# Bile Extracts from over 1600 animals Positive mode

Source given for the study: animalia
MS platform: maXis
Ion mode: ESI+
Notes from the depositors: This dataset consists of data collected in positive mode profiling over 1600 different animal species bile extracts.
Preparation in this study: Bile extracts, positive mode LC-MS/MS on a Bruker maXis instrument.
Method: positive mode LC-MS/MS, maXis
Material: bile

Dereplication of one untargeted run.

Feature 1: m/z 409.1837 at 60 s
**60-100%** 188.0690
**5-25%** 110.0647 146.0372 146.0597 [C9H8NO+] 147.0617 159.0929 [C10H11N2+] 170.0177 [C5H4N3O4+] 170.0597 [C11H8NO+] 189.0783 205.0931 [C6H13N4O4+]
**0-5%** 95.0593 [C5H7N2+] 118.0883 144.0922 168.0569 187.9779 188.0032
ID: Ion formula C22H25N4O4+; adduct and structure open. Likely class: Indoles and derivatives.
Candidates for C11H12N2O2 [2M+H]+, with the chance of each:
- Tryptophan, NC(Cc1c[nH]c2ccccc12)C(=O)O, p=0.30
- none of these, p=0.70

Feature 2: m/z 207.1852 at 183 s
**60-100%** 151.1215 [C9H15N2+] 207.1850 [C13H23N2+ (precursor)]
**25-60%** 137.1074 [C8H13N2+]
**5-25%** 152.1261
**0-5%** 120.0815 138.1096
ID: C13H23N2+; most likely C13H22N2 as [M+H]+. No structure assigned.

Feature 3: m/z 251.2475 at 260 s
**60-100%** 181.1690 [C11H21N2+] 251.2479 [C16H31N2+ (precursor)]
**5-25%** 111.0920 [C6H11N2+] 125.1079 [C7H13N2+] 182.1719
**0-5%** 112.0931 136.0786 179.1491 181.1300 195.1619 195.1848 249.2331
ID: Ion formula C16H31N2+; adduct and structure open.

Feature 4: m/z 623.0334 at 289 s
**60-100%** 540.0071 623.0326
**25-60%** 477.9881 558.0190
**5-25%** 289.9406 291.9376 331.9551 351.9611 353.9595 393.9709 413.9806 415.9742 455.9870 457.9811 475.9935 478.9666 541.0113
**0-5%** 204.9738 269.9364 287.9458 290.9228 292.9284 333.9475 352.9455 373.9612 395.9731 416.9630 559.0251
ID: Unassigned.

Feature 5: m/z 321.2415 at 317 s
**60-100%** 254.1897
**5-25%** 105.0701 [C8H9+] 109.1029 119.0845 [C9H11+] 135.1156 [C10H15+] 137.0971 [C9H13O+] 147.1169 [C11H15+] 149.0982 151.1088 152.1191 163.1154 183.1020 [C10H15O3+] 190.1548 195.1496 210.1294 223.2167 236.2287 252.1732 253.1783 [C15H25O3+] 264.1740 265.2284 266.1952 275.2297 280.1775 302.2818 303.2255 319.2825 319.3108
ID: Ion formula C20H33O3+; adduct and structure open.

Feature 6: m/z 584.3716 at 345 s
**60-100%** 104.1060 [C5H14NO+] 184.0730 [C5H15NO4P+]
**25-60%** 584.3723 [C31H55NO7P+ (precursor)]
**5-25%** 125.0005 [C2H6O4P+] 181.0298 185.0767
ID: [M+H]+ of LPC 23:5, C31H54NO7P (rule-based lipid annotation).

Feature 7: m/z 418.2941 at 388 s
**60-100%** 136.0747 [C8H10NO+]
**25-60%** 123.0444 [C7H7O2+] 165.0537 [C9H9O3+] 182.0806 [C9H12NO3+]
**5-25%** 119.0474 [C8H7O+] 137.0790 147.0432 [C9H7O2+] 166.0611
**0-5%** 135.1182
ID: C25H40NO4+; most likely C25H39NO4 as [M+H]+. No structure assigned. Likely class: Carboxylic acids and derivatives.

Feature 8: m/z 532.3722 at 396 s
**60-100%** 473.3001 [C23H47NaO6P+]
**25-60%** 474.3021
**5-25%** 104.1055 [C5H14NO+] 146.9789 165.0906 475.3137 532.3666 [C26H56NNaO6P+ (precursor)]
ID: [M+Na]+ of C26H56NO6P. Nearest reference: LPC O-18:0; the fit is partial.

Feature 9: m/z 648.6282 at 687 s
**60-100%** 264.2665 [C18H34N+]
**5-25%** 226.9518 252.2648 265.2728 282.2793 [C18H36NO+]
**0-5%** 158.9621 253.2666 283.2743
ID: Fragments are those of a ceramide. Mass fits Cer 18:1;O2/24:1, C42H81NO3, as [M+H]+.
